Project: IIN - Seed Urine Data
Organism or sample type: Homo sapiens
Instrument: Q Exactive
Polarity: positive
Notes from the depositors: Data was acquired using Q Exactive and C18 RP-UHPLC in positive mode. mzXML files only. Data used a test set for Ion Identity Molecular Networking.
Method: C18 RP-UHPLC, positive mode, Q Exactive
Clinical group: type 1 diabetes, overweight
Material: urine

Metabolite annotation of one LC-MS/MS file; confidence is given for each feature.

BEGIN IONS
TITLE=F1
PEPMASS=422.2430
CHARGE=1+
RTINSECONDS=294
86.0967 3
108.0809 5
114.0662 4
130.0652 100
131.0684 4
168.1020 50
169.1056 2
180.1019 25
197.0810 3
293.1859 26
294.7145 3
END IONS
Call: Likely formula C25H31N3O3 ([M+H]+, ion C25H32N3O3+).
Assigned peaks: 293.1859 = C16H25N2O3+; 180.1019 = C10H14NO2+; 168.1020 = C9H14NO2+; 130.0652 = C9H8N+; 114.0662 = C4H8N3O+; 108.0809 = C7H10N+

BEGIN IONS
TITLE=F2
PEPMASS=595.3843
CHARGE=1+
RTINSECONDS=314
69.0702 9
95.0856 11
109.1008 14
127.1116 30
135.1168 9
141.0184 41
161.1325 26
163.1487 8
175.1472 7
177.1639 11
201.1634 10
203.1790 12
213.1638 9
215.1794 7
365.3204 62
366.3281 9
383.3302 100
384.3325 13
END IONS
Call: Composition C33H55O9+; not identified further. Likely class: Steroids and steroid derivatives.
Assigned peaks: 383.3302 = C27H43O+; 365.3204 = C27H41+; 215.1794 = C16H23+; 213.1638 = C16H21+; 203.1790 = C15H23+; 201.1634 = C15H21+; 177.1639 = C13H21+; 175.1472 = C13H19+; 163.1487 = C12H19+; 161.1325 = C12H17+; 141.0184 = C6H5O4+; 135.1168 = C10H15+; 127.1116 = C8H15O+; 109.1008 = C8H13+; 95.0856 = C7H11+; 69.0702 = C5H9+

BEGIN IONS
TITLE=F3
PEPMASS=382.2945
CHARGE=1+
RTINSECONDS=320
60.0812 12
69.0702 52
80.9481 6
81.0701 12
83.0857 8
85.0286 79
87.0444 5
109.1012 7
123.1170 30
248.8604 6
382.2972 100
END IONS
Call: Composition C22H40NO4+; not identified further.
Assigned peaks: 382.2972 = C22H40NO4+ (precursor); 123.1170 = C9H15+; 109.1012 = C8H13+; 87.0444 = C4H7O2+; 85.0286 = C4H5O2+; 83.0857 = C6H11+; 81.0701 = C6H9+; 69.0702 = C5H9+; 60.0812 = C3H10N+

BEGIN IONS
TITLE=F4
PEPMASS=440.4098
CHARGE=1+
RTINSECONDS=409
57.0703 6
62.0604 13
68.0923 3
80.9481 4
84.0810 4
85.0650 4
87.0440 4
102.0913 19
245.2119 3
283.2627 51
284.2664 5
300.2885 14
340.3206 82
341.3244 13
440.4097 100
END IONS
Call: Likely formula C27H53NO3 ([M+H]+, ion C27H54NO3+). Likely class: Fatty Acyls.
Assigned peaks: 440.4097 = C27H54NO3+ (precursor); 340.3206 = C21H42NO2+; 300.2885 = C18H38NO2+; 283.2627 = C18H35O2+; 102.0913 = C5H12NO+; 87.0440 = C4H7O2+; 85.0650 = C5H9O+; 84.0810 = C5H10N+; 62.0604 = C2H8NO+; 57.0703 = C4H9+
Chance of each structure for C27H53NO3 [M+H]+: CCCCCCCCCCCCCCCC(=O)OCCN1C(C)(C)CC(O)CC1(C)C (in silico), p=0.20; none of these, p=0.80

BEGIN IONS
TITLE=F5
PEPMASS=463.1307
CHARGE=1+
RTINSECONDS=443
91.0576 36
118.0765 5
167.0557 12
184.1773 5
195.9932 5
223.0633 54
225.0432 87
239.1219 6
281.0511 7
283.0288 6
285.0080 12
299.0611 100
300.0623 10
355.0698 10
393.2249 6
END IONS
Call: Composition C23H22F3N2O3S+; not identified further.
Assigned peaks: 299.0611 = C16H13NO3S+•; 281.0511 = C16H7F2N2O+; 91.0576 = C4H11S+

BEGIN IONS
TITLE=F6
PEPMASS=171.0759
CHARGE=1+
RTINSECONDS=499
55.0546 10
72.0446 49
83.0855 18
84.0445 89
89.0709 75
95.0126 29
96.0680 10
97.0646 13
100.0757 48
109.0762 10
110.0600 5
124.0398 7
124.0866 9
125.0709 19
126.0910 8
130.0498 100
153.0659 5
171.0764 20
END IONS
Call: Composition C7H11N2O3+; not identified further.
Assigned peaks: 171.0764 = C7H11N2O3+ (precursor); 153.0659 = C7H9N2O2+ (loss of H2O); 130.0498 = C5H8NO3+ (loss of C2H3N); 125.0709 = C6H9N2O+ (loss of CH2O2); 124.0398 = C6H6NO2+ (loss of CH5NO); 110.0600 = C6H8NO+ (loss of CH3NO2); 109.0762 = C6H9N2+ (loss of CH2O3); 100.0757 = C5H10NO+ (loss of C2HNO2); 97.0646 = C6H9O+ (loss of CH2N2O2); 95.0126 = C5H3O2+ (loss of C2H8N2O); 89.0709 = C3H9N2O+ (loss of C4H2O2); 84.0445 = C4H6NO+ (loss of C3H5NO2); 83.0855 = C6H11+ (loss of CN2O3); 72.0446 = C3H6NO+ (loss of C4H5NO2); 55.0546 = C4H7+

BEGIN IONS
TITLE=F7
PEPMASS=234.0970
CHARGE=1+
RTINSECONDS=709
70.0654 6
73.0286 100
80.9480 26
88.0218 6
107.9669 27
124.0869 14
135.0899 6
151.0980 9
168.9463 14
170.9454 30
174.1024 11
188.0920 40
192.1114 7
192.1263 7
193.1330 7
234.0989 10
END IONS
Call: Composition C9H16NO6+; not identified further.
Assigned peaks: 234.0989 = C9H16NO6+ (precursor); 188.0920 = C8H14NO4+ (loss of CH2O2); 73.0286 = C3H5O2+; 70.0654 = C4H8N+
